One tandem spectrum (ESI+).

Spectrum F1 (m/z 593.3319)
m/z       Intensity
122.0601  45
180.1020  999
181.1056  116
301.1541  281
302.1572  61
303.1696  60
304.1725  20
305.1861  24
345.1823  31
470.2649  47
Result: Likely formula C33H44N4O6 ([M+H]+, ion C33H45N4O6+). Estimated probability 0.99. Observed at 4.5 min.
Structure candidates for C33H44N4O6 [M+H]+, most likely first: Urobilinogen, CCC1=C(C)C(Cc2[nH]c(Cc3[nH]c(CC4NC(=O)C(C)=C4CC)c(C)c3CCC(=O)O)c(CCC(=O)O)c2C)NC1=O (0.50); not listed (0.50)
Peaks: 470.2649: C26H36N3O5+ (C7H9NO lost); 303.1696: C17H23N2O3+; 301.1541: C17H21N2O3+; 180.1020: C10H14NO2+; 122.0601: C7H8NO+

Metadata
Source: Mus musculus
Instrument: Q Exactive
Preparation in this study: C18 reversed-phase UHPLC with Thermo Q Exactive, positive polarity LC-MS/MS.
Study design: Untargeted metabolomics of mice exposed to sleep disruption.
Treatment: sleep disruption (group not specified)
Method: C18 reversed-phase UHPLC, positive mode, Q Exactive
Strain: C57BL/6N
Data set: ONR MouseStudy
Tags: Sleep disruption
